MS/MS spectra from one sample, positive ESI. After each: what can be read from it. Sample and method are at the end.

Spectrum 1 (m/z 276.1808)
88.076 64 C4H10NO+
95.049 11 C6H7O+
95.086 6 C7H11+
97.065 4
97.101 5 C7H13+
106.086 100 C4H12NO2+
125.096 6 C8H13O+
137.096 4
139.075 4 C8H11O2+
141.055 43 C7H9O3+
181.086 10 C10H13O3+
195.103 6 C11H15O3+
199.097 6 C10H15O4+
215.107 5
215.128 32 C11H19O4+
223.096 8
223.132 5 C13H19O3+
240.160 19 C13H22NO3+
241.107 11
241.144 5 C13H21O4+
258.170 45 C13H24NO4+
259.119 6
Call: Likely formula C13H25NO5 ([M+H]+, ion C13H26NO5+). RT 4.3 min.

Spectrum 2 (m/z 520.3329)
87.044 9 C4H7O2+
89.060 100 C4H9O2+ from *CCOCCO
131.070 3 C6H11O3+
133.086 71 C6H13O3+ from *CCOCCOCCO
177.112 16 C8H17O4+ from *CCOCCOCCOCCO
221.139 3 C10H21O5+ from *CCOCCOCCOCCOCCO
283.176 3
459.279 2
503.307 15 C22H47O12+
Call: Level 2: undecaethylene glycol | C22H46O12 | [M+NH4]+ | C(COCCOCCO)OCCOCCOCCOCCOCCOCCOCCOCCO. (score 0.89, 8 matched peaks). RT 4.3 min.

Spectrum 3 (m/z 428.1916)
227.108 23
241.123 27
283.133 25 C18H19O3+
301.107 39 C17H17O5+
301.144 36 C18H21O4+
311.128 35 C19H19O4+
319.118 31 C17H19O6+
329.102 36 C18H17O6+
329.139 64 C19H21O5+
333.100 22
333.131 23
347.112 65 C18H19O7+
347.150 75 C19H23O6+
357.134 48 C20H21O6+
365.124 54 C18H21O8+
375.106 47
375.144 97 C20H23O7+
393.117 76
393.156 100 C20H25O8+
411.128 41
411.175 46
428.195 24 C20H30NO9+ (precursor)
Call: Likely formula C20H26O9 ([M+NH4]+, ion C20H30NO9+). RT 4.3 min.

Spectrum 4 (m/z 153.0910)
79.055 2
91.054 9 C7H7+
93.034 12 C6H5O+
93.070 75 C7H9+
95.049 10 C6H7O+
107.086 8 C8H11+
109.065 7 C7H9O+
110.036 6
111.044 100 C6H7O2+
111.081 71 C7H11O+
125.060 64 C7H9O2+
125.096 3
135.080 10 C9H11O+
153.091 20 C9H13O2+ (precursor)
Call: Ion formula C9H13O2+; adduct and structure open. RT 4.4 min.

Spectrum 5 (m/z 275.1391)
94.065 5 C6H8N+
122.060 39 C7H8NO+
133.101 7 C10H13+
136.076 11 C8H10NO+
137.060 4 C8H9O2+
145.102 6 C11H13+
147.117 4 C11H15+
154.087 4 C8H12NO2+
157.102 4 C12H13+
159.117 13 C12H15+
161.096 15 C11H13O+
187.112 12 C13H15O+
188.107 19 C12H14NO+
190.123 13 C12H16NO+
202.123 12 C13H16NO+
204.139 35 C13H18NO+
212.107 4 C14H14NO+
230.118 67 C14H16NO2+
232.133 19 C14H18NO2+
257.128 5 C15H17N2O2+
258.112 5 C15H16NO3+
275.140 100 C15H19N2O3+ (precursor)
Call: Ion formula C15H19N2O3+; adduct and structure open. RT 4.4 min.

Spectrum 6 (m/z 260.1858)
88.076 54 C4H10NO+
99.044 7
106.086 100 C4H12NO2+
109.101 7
125.060 4
165.091 3
179.107 3
199.133 21 C11H19O3+
207.102 3
225.112 5
242.175 28 C13H24NO3+
243.123 4
260.187 19 C13H26NO4+ (precursor)
Call: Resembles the [M+H]+ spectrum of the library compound (O=C(CCCCCCCCCO)N(CCO)CCO, m/z 276.2169); the precursor differs by -CH4. That gives C13H25NO4 ([M+H]+). The formula is firmer than the structure. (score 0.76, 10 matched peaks). RT 4.4 min.

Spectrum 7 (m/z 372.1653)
189.091 16 C12H13O2+
201.127 14 C14H17O+
203.106 22 C13H15O2+
231.101 21 C14H15O3+
245.118 27 C15H17O3+
259.098 15
263.127 22 C15H19O4+
273.112 32 C16H17O4+
273.148 22
277.107 16 C15H17O5+
291.123 54 C16H19O5+
291.159 22
295.118 14 C15H19O6+
301.107 22 C17H17O5+
301.143 24
309.133 44 C16H21O6+
319.118 64 C17H19O6+
319.154 52
337.128 100 C17H21O7+
337.165 44
355.139 58 C17H23O8+
355.176 14
Call: Likely formula C17H22O8 ([M+NH4]+, ion C17H26NO8+). RT 4.4 min.

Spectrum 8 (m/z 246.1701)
81.070 8 C6H9+
93.070 6 C7H9+
95.086 10 C7H11+
109.101 100 C8H13+
111.081 6 C7H11O+
119.086 13 C9H11+
121.101 12 C9H13+
137.096 13 C9H13O+
139.112 33 C9H15O+
154.123 26 C9H16NO+
155.107 76 C9H15O2+
156.139 26 C9H18NO+
165.091 5 C10H13O2+
169.086 32 C9H13O3+
172.133 85 C9H18NO2+
173.117 94 C9H17O3+
174.149 19 C9H20NO2+
183.102 21 C10H15O3+
211.097 11
229.108 21
229.144 63 C12H21O4+
246.170 13 C12H24NO4+ (precursor)
Call: Ion formula C12H24NO4+; adduct and structure open. RT 4.4 min.

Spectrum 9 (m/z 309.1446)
124.076 9 C7H10NO+
140.071 6 C7H10NO2+
152.071 6 C8H10NO2+
152.107 9 C9H14NO+
157.102 5 C12H13+
161.096 5 C11H13O+
175.112 5 C12H15O+
180.102 12 C10H14NO2+
189.091 5 C12H13O2+
192.139 25 C12H18NO+
203.106 6 C13H15O2+
218.118 6 C13H16NO2+
220.133 97 C13H18NO2+
245.118 5
248.128 30 C14H18NO3+
263.140 8 C14H19N2O3+
264.123 30 C14H18NO4+
265.155 100 C14H21N2O3+
291.135 21
292.118 55 C15H18NO5+
292.153 5
309.142 37 C15H21N2O5+ (precursor)
Call: Ion formula C15H21N2O5+; adduct and structure open. RT 4.4 min.

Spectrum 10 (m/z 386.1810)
87.044 19 C4H7O2+
217.086 16
241.122 17 C16H17O2+
245.118 24 C15H17O3+
259.098 17
259.134 24 C16H19O3+
273.112 17 C16H17O4+
277.107 17 C15H17O5+
287.092 17 C16H15O5+
287.128 41 C17H19O4+
291.123 18 C16H19O5+
305.102 31 C16H17O6+
305.139 54 C17H21O5+
315.123 26 C18H19O5+
323.113 35 C16H19O7+
323.149 29 C17H23O6+
333.097 22
333.133 61 C18H21O6+
351.107 48
351.144 100 C18H23O7+
369.112 25
369.158 40
Call: Likely formula C18H24O8 ([M+NH4]+, ion C18H28NO8+). RT 4.4 min.

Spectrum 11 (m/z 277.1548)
109.065 3
119.086 3
121.065 3
133.101 2
147.117 9 C11H15+
148.076 3
161.096 4 C11H13O+
161.133 6 C12H17+
162.128 3
176.143 4 C12H18N+
187.112 3
189.127 5 C13H17O+
190.123 22 C12H16NO+
204.138 19 C13H18NO+
232.133 100 C14H18NO2+
277.155 98 C15H21N2O3+ (precursor)
Call: Likely formula C15H20N2O3 ([M+H]+, ion C15H21N2O3+). RT 4.4 min.

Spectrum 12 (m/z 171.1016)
83.086 25 C6H11+
93.070 30 C7H9+
100.112 4
107.086 30 C8H11+
111.081 100 C7H11O+
125.096 84 C8H13O+
153.091 19 C9H13O2+
Call: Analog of 3-phenyllactic acid (O=C(O)C(O)Cc1ccccc1); mass difference +4.0313, +H4. Formula C9H14O3, [M+H]+. Most simply four more hydrogens, position undetermined. The link is tentative. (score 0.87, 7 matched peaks). RT 4.5 min.

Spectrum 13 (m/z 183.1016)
81.070 9 C6H9+
91.054 5 C7H7+
93.070 6 C7H9+
95.086 36 C7H11+
105.070 9 C8H9+
107.086 3
109.065 10 C7H9O+
109.101 3
113.964 16
119.086 17 C9H11+
121.101 16 C9H13+
123.080 100 C8H11O+
125.060 4 C7H9O2+
131.974 5
137.096 4
141.091 7 C8H13O2+
141.959 4
147.081 27 C10H11O+
151.076 10 C9H11O2+
159.969 3
165.091 35 C10H13O2+
183.102 7 C10H15O3+ (precursor)
Call: Likely formula C10H14O3 ([M+H]+, ion C10H15O3+). RT 4.5 min.

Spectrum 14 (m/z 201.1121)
81.070 12 C6H9+
85.065 4
91.054 3
95.086 6 C7H11+
97.065 3
105.070 19 C8H9+
107.086 6 C8H11+
109.065 5 C7H9O+
111.044 56 C6H7O2+
123.081 32 C8H11O+
125.096 10 C8H13O+
133.065 13 C9H9O+
141.091 5 C8H13O2+
151.076 100 C9H11O2+
155.107 2
166.095 4
169.086 3
183.102 9 C10H15O3+
Call: Ion formula C10H17O4+; adduct and structure open. May be an in-source fragment. RT 4.5 min.

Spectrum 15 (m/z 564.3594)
87.044 12 C4H7O2+
89.060 100 C4H9O2+ from *CCOCCO
109.065 2
117.091 2 C6H13O2+
131.071 4 C6H11O3+
133.086 73 C6H13O3+ from *CCOCCOCCO
175.096 3 C8H15O4+
177.112 20 C8H17O4+ from *CCOCCOCCOCCO
221.140 3 C10H21O5+ from *CCOCCOCCOCCOCCO
547.333 9 C24H51O13+
Call: Level 2: dodecaethylene glycol | C24H50O13 | [M+NH4]+ | O(CCOCCOCCOCCOCCOCCO)CCOCCOCCOCCOCCOCCO A positional isomer or stereoisomer could give the same spectrum. Belongs to Organooxygen compounds. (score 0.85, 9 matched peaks). RT 4.5 min.

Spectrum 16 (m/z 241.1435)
81.070 4 C6H9+
85.029 12 C4H5O2+
93.070 3
95.086 3
101.023 68 C4H5O3+
107.086 9 C8H11+
109.065 9 C7H9O+
121.065 7 C8H9O+
121.101 12 C9H13+
123.081 5 C8H11O+
123.117 31 C9H15+
125.096 7 C8H13O+
139.112 7 C9H15O+
147.081 3
149.060 3
163.112 3
165.091 15 C10H13O2+
167.070 4 C9H11O3+
167.107 4 C10H15O2+
205.123 6 C13H17O2+
223.133 100 C13H19O3+
241.144 50 C13H21O4+ (precursor)
Call: Likely formula C13H20O4 ([M+H]+, ion C13H21O4+). RT 4.5 min.

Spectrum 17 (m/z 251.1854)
93.070 2
95.049 2
99.081 4
107.086 2
115.076 3
117.091 100 C6H13O2+
119.086 2
123.081 3
131.086 2
133.101 3
135.102 5 C6H15O3+
145.102 3
151.112 2
175.133 15 C9H19O3+
191.107 3
193.144 4
205.123 2
233.046 2
233.115 4
251.186 25 C12H27O5+ (precursor)
Call: Likely formula C12H26O5 ([M+H]+, ion C12H27O5+). RT 4.6 min.

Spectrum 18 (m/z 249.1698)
75.044 15 C3H7O2+
87.081 2
97.065 29 C6H9O+
109.065 2
111.044 2
115.075 100 C6H11O2+
117.091 9 C6H13O2+
133.086 4 C6H13O3+
149.096 6 C10H13O+
173.118 3
189.091 2
189.128 2
231.159 2
Call: Likely formula C12H24O5 ([M+H]+, ion C12H25O5+). RT 4.6 min.

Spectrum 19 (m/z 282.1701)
93.070 7 C7H9+
107.086 3
115.075 7 C6H11O2+
121.065 24 C8H9O+
123.080 5 C8H11O+
127.075 14 C7H11O2+
131.070 6 C6H11O3+
135.081 4
137.083 8
139.075 5 C8H11O2+
147.117 9 C11H15+
163.075 3
183.102 5 C10H15O3+
197.117 9 C11H17O3+
201.128 3
219.138 20 C14H19O2+
246.113 4
247.133 9 C15H19O3+
247.154 4
264.123 9
265.143 100 C15H21O4+
282.170 28 C15H24NO4+ (precursor)
Call: Ion formula C15H24NO4+; adduct and structure open. RT 4.6 min.

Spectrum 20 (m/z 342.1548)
89.060 45 C4H9O2+
103.076 18 C5H11O2+
117.091 20 C6H13O2+
201.091 17 C13H13O2+
215.107 22 C14H15O2+
217.123 18 C14H17O2+
219.102 19 C13H15O3+
233.117 33 C14H17O3+
243.102 26 C15H15O3+
247.096 27 C14H15O4+
261.113 62 C15H17O4+
265.107 18 C14H17O5+
279.123 52 C15H19O5+
289.107 41 C16H17O5+
289.144 35
307.118 100 C16H19O6+
307.154 46
324.145 24 C16H22NO6+
325.129 74 C16H21O7+
325.165 25
325.221 19
342.157 30 C16H24NO7+ (precursor)
Call: Ion formula C16H24NO7+; adduct and structure open. RT 4.6 min.

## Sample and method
Source given for the study: environmental samples
Acquired on: Q Exactive
Study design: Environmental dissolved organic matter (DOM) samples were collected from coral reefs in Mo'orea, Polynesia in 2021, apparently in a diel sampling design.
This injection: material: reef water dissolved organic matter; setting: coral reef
Data set: Moorea2021 Diel PearlJam Recharge
Keywords: Coral reefs, DOM
